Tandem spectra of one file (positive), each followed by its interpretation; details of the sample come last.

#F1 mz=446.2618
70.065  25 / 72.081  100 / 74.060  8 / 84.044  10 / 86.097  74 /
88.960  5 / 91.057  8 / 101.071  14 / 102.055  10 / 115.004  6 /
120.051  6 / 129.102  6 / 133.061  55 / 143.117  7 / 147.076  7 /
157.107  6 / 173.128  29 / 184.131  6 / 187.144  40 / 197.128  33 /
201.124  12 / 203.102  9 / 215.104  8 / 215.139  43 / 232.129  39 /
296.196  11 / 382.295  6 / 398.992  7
Ion C19H36N5O7+, likely [M+H]+ of C19H35N5O7; structure open. Retention 1.1 min.
Structure candidates for C19H35N5O7 [M+H]+, most likely first: 0.08 CC(C)CC(N)C(=O)NC(C(=O)NC(C(=O)NC(CC(N)=O)C(=O)O)C(C)C)C(C)O (in silico); 0.03 CCC(C)C(N)C(=O)NC(C(=O)NC(C(=O)NC(CC(N)=O)C(=O)O)C(C)C)C(C)O (in silico); 0.89 none of these
Peak assignments: 70.065 = C4H8N+; 72.081 = C4H10N+; 74.060 = C3H8NO+; 84.044 = C4H6NO+; 86.097 = C5H12N+; 101.071 = C4H9N2O+; 102.055 = C4H8NO2+; 129.102 = C6H13N2O+; 133.061 = C4H9N2O3+; 143.117 = C7H15N2O+; 147.076 = C5H11N2O3+; 173.128 = C8H17N2O2+; 187.144 = C9H19N2O2+; 197.128 = C10H17N2O2+; 201.124 = C9H17N2O3+; 203.102 = C8H15N2O4+; 215.104 = C9H15N2O4+; 215.139 = C10H19N2O3+; 232.129 = C9H18N3O4+; 296.196 = C15H26N3O3+

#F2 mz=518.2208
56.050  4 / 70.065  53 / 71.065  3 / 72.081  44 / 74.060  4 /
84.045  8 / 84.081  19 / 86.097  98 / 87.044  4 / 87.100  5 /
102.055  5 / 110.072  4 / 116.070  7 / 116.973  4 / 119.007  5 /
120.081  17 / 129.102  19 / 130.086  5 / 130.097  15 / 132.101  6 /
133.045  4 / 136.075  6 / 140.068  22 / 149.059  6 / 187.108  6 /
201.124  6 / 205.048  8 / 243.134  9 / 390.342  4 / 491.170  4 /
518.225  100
The ion is C22H33N5NaO8+. Another ion of the same compound would help confirm this. Retention 2.4 min.
Peak assignments: 70.065 = C4H8N+; 72.081 = C4H10N+; 74.060 = C3H8NO+; 84.045 = C4H6NO+; 84.081 = C5H10N+; 86.097 = C5H12N+; 87.044 = C4H7O2+; 102.055 = C4H8NO2+; 110.072 = C5H8N3+; 116.070 = C5H10NO2+; 120.081 = C8H10N+; 129.102 = C6H13N2O+; 130.086 = C6H12NO2+; 130.097 = C5H12N3O+; 132.101 = C6H14NO2+; 136.075 = C8H10NO+; 140.068 = C5H11NNaO2+; 149.059 = C9H9O2+; 518.225 = C22H33N5NaO8+ precursor

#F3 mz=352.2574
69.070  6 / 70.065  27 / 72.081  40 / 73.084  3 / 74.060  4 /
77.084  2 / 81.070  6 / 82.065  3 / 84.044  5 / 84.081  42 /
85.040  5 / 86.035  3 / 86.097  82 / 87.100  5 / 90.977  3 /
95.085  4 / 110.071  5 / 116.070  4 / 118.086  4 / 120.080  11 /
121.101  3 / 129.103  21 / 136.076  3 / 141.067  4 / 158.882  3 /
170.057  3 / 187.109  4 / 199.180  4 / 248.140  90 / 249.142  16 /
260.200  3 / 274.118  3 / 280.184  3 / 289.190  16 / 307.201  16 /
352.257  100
Ion C17H35N3NaO3+, likely [M+Na]+ of C17H35N3O3; structure open. Another ion of the same compound would help confirm this. Retention 2.4 min.
Peak assignments: 69.070 = C5H9+; 70.065 = C4H8N+; 72.081 = C4H10N+; 74.060 = C3H8NO+; 81.070 = C6H9+; 84.044 = C4H6NO+; 84.081 = C5H10N+; 85.040 = C3H5N2O+; 86.097 = C5H12N+; 95.085 = C7H11+; 110.071 = C5H8N3+; 116.070 = C5H10NO2+; 120.080 = C8H10N+; 129.103 = C6H13N2O+; 199.180 = C11H23N2O+; 307.201 = C15H28N2NaO3+ loss of C2H7N; 352.257 = C17H35N3NaO3+ precursor

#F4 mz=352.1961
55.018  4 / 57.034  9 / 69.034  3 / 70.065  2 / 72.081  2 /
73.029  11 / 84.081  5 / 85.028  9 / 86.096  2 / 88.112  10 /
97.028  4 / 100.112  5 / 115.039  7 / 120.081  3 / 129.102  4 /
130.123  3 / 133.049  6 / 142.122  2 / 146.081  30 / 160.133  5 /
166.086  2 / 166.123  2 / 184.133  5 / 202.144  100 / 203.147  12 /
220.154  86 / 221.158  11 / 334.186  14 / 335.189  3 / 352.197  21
The ion is C15H30NO8+. Retention 0.5 min.
Peak assignments: 57.034 = C3H5O+; 73.029 = C3H5O2+; 84.081 = C5H10N+; 85.028 = C4H5O2+; 88.112 = C5H14N+; 97.028 = C5H5O2+; 100.112 = C6H14N+; 115.039 = C5H7O3+; 133.049 = C5H9O4+; 146.081 = C6H12NO3+; 160.133 = C8H18NO2+; 184.133 = C10H18NO2+; 202.144 = C10H20NO3+; 220.154 = C10H22NO4+; 334.186 = C15H28NO7+ loss of H2O; 352.197 = C15H30NO8+ precursor

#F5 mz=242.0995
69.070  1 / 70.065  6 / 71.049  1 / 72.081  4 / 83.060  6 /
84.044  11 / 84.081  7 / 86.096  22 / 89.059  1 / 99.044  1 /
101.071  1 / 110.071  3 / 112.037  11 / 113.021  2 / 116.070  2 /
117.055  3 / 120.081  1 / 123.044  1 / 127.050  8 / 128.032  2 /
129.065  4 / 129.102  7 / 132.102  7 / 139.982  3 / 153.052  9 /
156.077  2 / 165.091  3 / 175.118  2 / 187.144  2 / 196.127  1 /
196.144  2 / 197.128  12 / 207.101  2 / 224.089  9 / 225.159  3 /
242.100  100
Ion C9H17NNaO5+, likely [M+Na]+ of C9H17NO5; structure open. Retention 0.6 min.
Structure candidates for C9H17NO5 [M+Na]+, most likely first: 0.17 pantothenic acid, CC(C)(CO)C(O)C(=O)NCCC(=O)O; 0.83 none of these
Peak assignments: 69.070 = C5H9+; 70.065 = C4H8N+; 71.049 = C4H7O+; 72.081 = C4H10N+; 84.044 = C4H6NO+; 84.081 = C5H10N+; 86.096 = C5H12N+; 89.059 = C4H9O2+; 99.044 = C5H7O2+; 112.037 = C3H7NNaO2+; 113.021 = C3H6NaO3+; 116.070 = C5H10NO2+; 117.055 = C5H9O3+; 120.081 = C8H10N+; 128.032 = C3H7NNaO3+; 132.102 = C6H14NO2+; 153.052 = C6H10NaO3+ loss of C3H7NO2; 224.089 = C9H15NNaO4+ loss of H2O; 242.100 = C9H17NNaO5+ precursor

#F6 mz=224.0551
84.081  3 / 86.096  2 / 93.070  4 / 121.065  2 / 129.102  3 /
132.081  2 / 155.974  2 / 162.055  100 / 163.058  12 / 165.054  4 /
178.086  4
Ion C10H10NO5+, likely [M+H]+ of C10H9NO5; structure open. Retention 0.6 min.
Structure candidates for C10H9NO5 [M+H]+, most likely first: 0.40 2,3-dihydro-3,5-dihydroxy-2-oxo-3-indoleacetic acid, O=C(O)CC1(O)C(=O)Nc2ccc(O)cc21; 0.05 CC1(OC(=O)O)CC2=CC(=O)C(=O)C=C2N1; 0.04 4,6-dihydroxy-2-oxo-1,3-dihydroquinoline-4-carboxylic acid, O=C1CC(O)(C(=O)O)c2cc(O)ccc2N1; 0.51 none of these
Peak assignments: 162.055 = C9H8NO2+ loss of CH2O3; 165.054 = C9H9O3+ loss of CHNO2

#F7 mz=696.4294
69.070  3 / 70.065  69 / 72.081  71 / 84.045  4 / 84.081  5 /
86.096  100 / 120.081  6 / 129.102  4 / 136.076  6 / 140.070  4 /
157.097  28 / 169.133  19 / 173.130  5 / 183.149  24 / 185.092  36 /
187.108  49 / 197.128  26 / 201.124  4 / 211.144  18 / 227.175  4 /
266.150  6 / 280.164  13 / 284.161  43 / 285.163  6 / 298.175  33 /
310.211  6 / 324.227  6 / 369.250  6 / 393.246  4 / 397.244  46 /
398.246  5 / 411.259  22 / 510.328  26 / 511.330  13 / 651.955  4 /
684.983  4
Ion C33H58N7O9+, likely [M+H]+ of C33H57N7O9; structure open. Retention 2.6 min.
Peak assignments: 70.065 = C4H8N+; 72.081 = C4H10N+; 84.045 = C4H6NO+; 84.081 = C5H10N+; 86.096 = C5H12N+; 120.081 = C8H10N+; 136.076 = C8H10NO+; 140.070 = C7H10NO2+; 157.097 = C7H13N2O2+; 169.133 = C9H17N2O+; 183.149 = C10H19N2O+; 185.092 = C8H13N2O3+; 187.108 = C8H15N2O3+; 197.128 = C10H17N2O2+; 201.124 = C9H17N2O3+; 211.144 = C11H19N2O2+; 266.150 = C13H20N3O3+; 324.227 = C17H30N3O3+; 510.328 = C25H44N5O6+

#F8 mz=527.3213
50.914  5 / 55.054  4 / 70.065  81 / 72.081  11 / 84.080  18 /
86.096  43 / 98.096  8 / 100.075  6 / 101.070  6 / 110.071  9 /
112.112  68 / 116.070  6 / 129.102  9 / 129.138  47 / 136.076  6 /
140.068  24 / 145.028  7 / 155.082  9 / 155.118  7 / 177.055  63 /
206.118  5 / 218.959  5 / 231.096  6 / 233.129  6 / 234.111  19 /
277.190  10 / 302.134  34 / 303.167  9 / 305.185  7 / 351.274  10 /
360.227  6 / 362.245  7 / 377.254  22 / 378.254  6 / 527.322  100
Ion C29H43N4O5+, likely [M+H]+ of C29H42N4O5; structure open. Retention 1.8 min.
Peak assignments: 55.054 = C4H7+; 70.065 = C4H8N+; 72.081 = C4H10N+; 84.080 = C5H10N+; 86.096 = C5H12N+; 98.096 = C6H12N+; 100.075 = C5H10NO+; 101.070 = C4H9N2O+; 110.071 = C5H8N3+; 112.112 = C7H14N+; 116.070 = C5H10NO2+; 129.102 = C6H13N2O+; 129.138 = C7H17N2+; 136.076 = C8H10NO+; 145.028 = C9H5O2+; 155.082 = C7H11N2O2+; 155.118 = C8H15N2O+; 177.055 = C10H9O3+; 206.118 = C12H16NO2+; 233.129 = C13H17N2O2+; 234.111 = C13H16NO3+; 277.190 = C16H25N2O2+; 303.167 = C12H23N4O5+; 305.185 = C17H25N2O3+; 351.274 = C19H35N4O2+; 360.227 = C20H30N3O3+; 362.245 = C20H32N3O3+; 377.254 = C20H33N4O3+; 378.254 = C24H32N3O+; 527.322 = C29H43N4O5+ precursor

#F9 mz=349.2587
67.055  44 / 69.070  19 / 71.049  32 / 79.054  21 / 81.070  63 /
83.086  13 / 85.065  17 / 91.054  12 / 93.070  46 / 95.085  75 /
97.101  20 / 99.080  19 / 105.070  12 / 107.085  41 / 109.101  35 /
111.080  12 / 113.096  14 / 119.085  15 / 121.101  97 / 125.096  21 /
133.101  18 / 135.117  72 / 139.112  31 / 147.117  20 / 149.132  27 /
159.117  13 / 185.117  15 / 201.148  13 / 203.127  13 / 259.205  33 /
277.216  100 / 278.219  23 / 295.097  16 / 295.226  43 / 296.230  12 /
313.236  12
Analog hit: FA 18:1;O2 | [M+H]+ | delta +34.0055 | +H2O2. Ion C18H37O6+, neutral C18H36O6. The scaffold is a hypothesis. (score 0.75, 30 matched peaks). Retention 3.1 min.
Peak assignments: 67.055 = C5H7+; 69.070 = C5H9+; 71.049 = C4H7O+; 79.054 = C6H7+; 81.070 = C6H9+; 83.086 = C6H11+; 85.065 = C5H9O+; 91.054 = C7H7+; 93.070 = C7H9+; 95.085 = C7H11+; 97.101 = C7H13+; 105.070 = C8H9+; 107.085 = C8H11+; 109.101 = C8H13+; 111.080 = C7H11O+; 119.085 = C9H11+; 121.101 = C9H13+; 125.096 = C8H13O+; 135.117 = C10H15+; 139.112 = C9H15O+; 147.117 = C11H15+; 149.132 = C11H17+; 159.117 = C12H15+; 295.226 = C18H31O3+ loss of 3 H2O; 313.236 = C18H33O4+ loss of 2 H2O

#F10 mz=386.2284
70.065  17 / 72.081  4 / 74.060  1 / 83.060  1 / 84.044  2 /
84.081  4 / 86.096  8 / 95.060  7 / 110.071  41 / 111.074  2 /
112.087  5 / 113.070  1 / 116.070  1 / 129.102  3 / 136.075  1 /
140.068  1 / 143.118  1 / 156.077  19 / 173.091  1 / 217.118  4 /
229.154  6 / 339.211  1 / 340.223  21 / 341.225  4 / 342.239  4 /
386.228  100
Best ion formula, uncertain: C18H32N3O6+. Retention 1.5 min.
Peak assignments: 70.065 = C4H8N+; 72.081 = C4H10N+; 84.081 = C5H10N+; 86.096 = C5H12N+; 95.060 = C5H7N2+; 110.071 = C5H8N3+; 112.087 = C5H10N3+; 129.102 = C6H13N2O+; 156.077 = C6H10N3O2+; 217.118 = C9H17N2O4+; 229.154 = C11H21N2O3+; 340.223 = C17H30N3O4+ loss of CH2O2; 342.239 = C17H32N3O4+ loss of CO2; 386.228 = C18H32N3O6+ precursor

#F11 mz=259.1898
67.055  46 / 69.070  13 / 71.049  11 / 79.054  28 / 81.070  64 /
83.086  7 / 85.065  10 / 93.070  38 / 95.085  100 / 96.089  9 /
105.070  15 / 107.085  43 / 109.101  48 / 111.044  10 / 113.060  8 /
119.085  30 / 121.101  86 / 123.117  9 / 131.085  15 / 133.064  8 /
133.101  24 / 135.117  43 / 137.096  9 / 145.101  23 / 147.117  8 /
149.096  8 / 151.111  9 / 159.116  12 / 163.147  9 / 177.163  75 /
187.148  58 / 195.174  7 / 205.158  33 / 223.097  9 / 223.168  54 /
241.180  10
Level 3: related to the [M+H]+ ion of 8-hydroxy-8-(3-octyloxiran-2-yl)octanoic acid, CCCCCCCCC1OC1C(O)CCCCCCC(=O)O, with -C4H8 (-56.0626 Da). Formula C14H26O4, [M+H]+. Treat the relationship as a lead only. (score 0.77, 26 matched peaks). Retention 2.8 min.
Peak assignments: 67.055 = C5H7+; 79.054 = C6H7+; 81.070 = C6H9+; 83.086 = C6H11+; 85.065 = C5H9O+; 93.070 = C7H9+; 95.085 = C7H11+; 105.070 = C8H9+; 107.085 = C8H11+; 109.101 = C8H13+; 119.085 = C9H11+; 121.101 = C9H13+; 123.117 = C9H15+; 131.085 = C10H11+; 135.117 = C10H15+; 137.096 = C9H13O+; 147.117 = C11H15+; 159.116 = C12H15+; 177.163 = C13H21+ loss of CH6O4; 187.148 = C14H19+ loss of H8O4; 195.174 = C13H23O+ loss of CH2O2 + H2O; 205.158 = C14H21O+ loss of 3 H2O; 223.168 = C14H23O2+ loss of 2 H2O

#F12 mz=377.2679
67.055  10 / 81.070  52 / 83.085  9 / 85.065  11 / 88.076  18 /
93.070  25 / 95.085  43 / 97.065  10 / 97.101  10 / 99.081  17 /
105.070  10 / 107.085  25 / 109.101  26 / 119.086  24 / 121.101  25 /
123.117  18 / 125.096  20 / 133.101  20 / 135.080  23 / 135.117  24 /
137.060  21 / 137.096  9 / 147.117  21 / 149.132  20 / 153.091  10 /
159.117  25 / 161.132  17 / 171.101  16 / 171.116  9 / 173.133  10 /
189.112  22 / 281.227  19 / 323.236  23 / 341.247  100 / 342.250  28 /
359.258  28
The ion is C23H37O4+. Retention 3.4 min.
Structure candidates for C23H36O4 [M+H]+, most likely first: 0.09 Nor-3k, 7a-COOH, CC(CC(=O)O)C1CCC2C3C(O)CC4CC(=O)CCC4(C)C3CCC12C; 0.05 CC(CC(=O)O)C1CCC2C3CC(O)C4CC(=O)CCC4(C)C3CCC12C; 0.04 CC12CCC(O)CC1CCC1C2CCC2(C)C(C3COC(=O)C3)CCC12O; 0.82 none of these
Peak assignments: 67.055 = C5H7+; 81.070 = C6H9+; 83.085 = C6H11+; 85.065 = C5H9O+; 93.070 = C7H9+; 95.085 = C7H11+; 97.065 = C6H9O+; 97.101 = C7H13+; 99.081 = C6H11O+; 105.070 = C8H9+; 107.085 = C8H11+; 109.101 = C8H13+; 119.086 = C9H11+; 121.101 = C9H13+; 123.117 = C9H15+; 125.096 = C8H13O+; 133.101 = C10H13+; 135.080 = C9H11O+; 135.117 = C10H15+; 137.060 = C8H9O2+; 137.096 = C9H13O+; 147.117 = C11H15+; 149.132 = C11H17+; 153.091 = C9H13O2+; 159.117 = C12H15+; 161.132 = C12H17+; 171.101 = C9H15O3+; 171.116 = C13H15+; 173.133 = C13H17+; 189.112 = C9H17O4+; 281.227 = C21H29+ loss of C2H8O4; 323.236 = C23H31O+ loss of 3 H2O; 341.247 = C23H33O2+ loss of 2 H2O; 359.258 = C23H35O3+ loss of H2O

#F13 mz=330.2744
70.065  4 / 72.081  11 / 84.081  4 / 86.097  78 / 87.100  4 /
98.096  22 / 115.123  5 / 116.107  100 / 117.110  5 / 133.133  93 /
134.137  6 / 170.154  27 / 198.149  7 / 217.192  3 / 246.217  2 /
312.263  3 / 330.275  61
Ion C17H36N3O3+, likely [M+H]+ of C17H35N3O3; structure open. Likely class: Carboxylic acids and derivatives. Retention 2.3 min.
Peak assignments: 70.065 = C4H8N+; 72.081 = C4H10N+; 84.081 = C5H10N+; 86.097 = C5H12N+; 98.096 = C6H12N+; 115.123 = C6H15N2+; 116.107 = C6H14NO+; 133.133 = C6H17N2O+; 170.154 = C10H20NO+; 198.149 = C11H20NO2+; 330.275 = C17H36N3O3+ precursor

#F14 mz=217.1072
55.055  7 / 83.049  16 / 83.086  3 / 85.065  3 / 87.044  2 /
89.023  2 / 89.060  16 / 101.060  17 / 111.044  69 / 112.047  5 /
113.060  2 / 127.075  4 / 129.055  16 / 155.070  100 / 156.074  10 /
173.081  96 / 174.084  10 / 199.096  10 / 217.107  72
The ion is C10H17O5+. Retention 2.3 min.
Peak assignments: 55.055 = C4H7+; 83.049 = C5H7O+; 89.060 = C4H9O2+; 101.060 = C5H9O2+; 111.044 = C6H7O2+; 127.075 = C7H11O2+ loss of C3H6O3; 129.055 = C6H9O3+ loss of C4H8O2; 155.070 = C8H11O3+ loss of C2H6O2; 173.081 = C8H13O4+ loss of C2H4O; 199.096 = C10H15O4+ loss of H2O; 217.107 = C10H17O5+ precursor

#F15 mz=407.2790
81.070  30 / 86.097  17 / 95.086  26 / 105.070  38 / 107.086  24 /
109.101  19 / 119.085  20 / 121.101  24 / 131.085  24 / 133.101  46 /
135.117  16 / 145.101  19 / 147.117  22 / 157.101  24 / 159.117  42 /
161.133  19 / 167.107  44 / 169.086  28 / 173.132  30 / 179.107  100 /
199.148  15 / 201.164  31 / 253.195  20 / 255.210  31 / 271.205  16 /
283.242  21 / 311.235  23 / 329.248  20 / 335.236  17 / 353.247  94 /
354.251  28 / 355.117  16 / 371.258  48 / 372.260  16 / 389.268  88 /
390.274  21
The ion is best explained as C24H39O5+. Retention 3.3 min.
Peak assignments: 81.070 = C6H9+; 95.086 = C7H11+; 105.070 = C8H9+; 107.086 = C8H11+; 109.101 = C8H13+; 119.085 = C9H11+; 121.101 = C9H13+; 131.085 = C10H11+; 133.101 = C10H13+; 135.117 = C10H15+; 145.101 = C11H13+; 147.117 = C11H15+; 157.101 = C12H13+; 159.117 = C12H15+; 161.133 = C12H17+; 167.107 = C10H15O2+; 169.086 = C9H13O3+; 173.132 = C13H17+; 179.107 = C11H15O2+; 199.148 = C15H19+; 201.164 = C15H21+; 255.210 = C19H27+; 271.205 = C19H27O+; 283.242 = C21H31+; 311.235 = C22H31O+ loss of C2H8O4; 329.248 = C22H33O2+ loss of C2H6O3; 335.236 = C24H31O+ loss of H8O4; 353.247 = C24H33O2+ loss of 3 H2O; 371.258 = C24H35O3+ loss of 2 H2O; 389.268 = C24H37O4+ loss of H2O

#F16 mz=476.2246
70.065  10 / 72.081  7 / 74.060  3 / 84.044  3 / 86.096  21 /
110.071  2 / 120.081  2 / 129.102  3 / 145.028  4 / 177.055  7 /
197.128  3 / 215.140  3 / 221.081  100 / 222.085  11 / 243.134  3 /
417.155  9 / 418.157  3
The ion is C25H34NO8+. Retention 2.1 min.
Peak assignments: 70.065 = C4H8N+; 72.081 = C4H10N+; 86.096 = C5H12N+; 177.055 = C10H9O3+; 221.081 = C12H13O4+; 417.155 = C22H25O8+ loss of C3H9N

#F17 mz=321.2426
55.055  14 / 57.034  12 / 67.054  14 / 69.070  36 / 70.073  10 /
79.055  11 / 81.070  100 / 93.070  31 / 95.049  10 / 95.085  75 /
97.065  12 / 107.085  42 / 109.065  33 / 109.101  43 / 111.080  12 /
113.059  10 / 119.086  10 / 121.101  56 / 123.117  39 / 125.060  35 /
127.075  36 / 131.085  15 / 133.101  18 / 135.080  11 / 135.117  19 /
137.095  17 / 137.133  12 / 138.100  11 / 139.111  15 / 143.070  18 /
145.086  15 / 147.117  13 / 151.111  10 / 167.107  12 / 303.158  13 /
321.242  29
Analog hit: FA 18:2;O | [M+H-H2O]+ | delta +42.0106 | +C2H2O. Ion formula C20H33O3+. The formula is firmer than the structure. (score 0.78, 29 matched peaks). Retention 3.3 min.
Peak assignments: 55.055 = C4H7+; 67.054 = C5H7+; 69.070 = C5H9+; 79.055 = C6H7+; 81.070 = C6H9+; 93.070 = C7H9+; 95.085 = C7H11+; 97.065 = C6H9O+; 107.085 = C8H11+; 109.065 = C7H9O+; 109.101 = C8H13+; 111.080 = C7H11O+; 113.059 = C6H9O2+; 119.086 = C9H11+; 121.101 = C9H13+; 123.117 = C9H15+; 125.060 = C7H9O2+; 127.075 = C7H11O2+; 131.085 = C10H11+; 133.101 = C10H13+; 135.080 = C9H11O+; 135.117 = C10H15+; 137.095 = C9H13O+; 137.133 = C10H17+; 139.111 = C9H15O+; 147.117 = C11H15+; 151.111 = C10H15O+; 321.242 = C20H33O3+ precursor

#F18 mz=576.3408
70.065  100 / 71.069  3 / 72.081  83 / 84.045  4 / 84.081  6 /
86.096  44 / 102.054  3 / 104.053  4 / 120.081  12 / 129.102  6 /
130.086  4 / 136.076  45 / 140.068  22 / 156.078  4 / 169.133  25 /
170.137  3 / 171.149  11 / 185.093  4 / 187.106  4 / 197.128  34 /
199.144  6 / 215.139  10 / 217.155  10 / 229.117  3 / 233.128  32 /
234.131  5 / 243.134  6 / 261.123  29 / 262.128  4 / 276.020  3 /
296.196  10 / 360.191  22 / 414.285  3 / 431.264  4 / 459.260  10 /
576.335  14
Ion C29H46N5O7+, likely [M+H]+ of C29H45N5O7; structure open. Likely class: Polypeptides. Retention 2.5 min.
Structure candidates for C29H45N5O7 [M+H]+, most likely first: 0.22 CC(C)C(NC(=O)C(NC(=O)C(NC(=O)C1CCCN1C(=O)C(N)Cc1ccc(O)cc1)C(C)C)C(C)C)C(=O)O (in silico); 0.78 none of these
Peak assignments: 70.065 = C4H8N+; 72.081 = C4H10N+; 84.081 = C5H10N+; 86.096 = C5H12N+; 120.081 = C8H10N+; 129.102 = C6H13N2O+; 130.086 = C6H12NO2+; 136.076 = C8H10NO+; 140.068 = C5H8N4O+•; 169.133 = C9H17N2O+; 171.149 = C9H19N2O+; 197.128 = C10H17N2O2+; 199.144 = C10H19N2O2+; 215.139 = C10H19N2O3+; 217.155 = C10H21N2O3+; 233.128 = C13H17N2O2+; 243.134 = C11H19N2O4+; 261.123 = C14H17N2O3+; 296.196 = C15H26N3O3+; 360.191 = C19H26N3O4+; 459.260 = C24H35N4O5+; 576.335 = C29H46N5O7+ precursor

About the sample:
Sample origin: Mus musculus
Acquired on: Q Exactive
Method: C18 UHPLC, Q Exactive, positive mode
Material: feces
Strain: C57BL/6N
Project: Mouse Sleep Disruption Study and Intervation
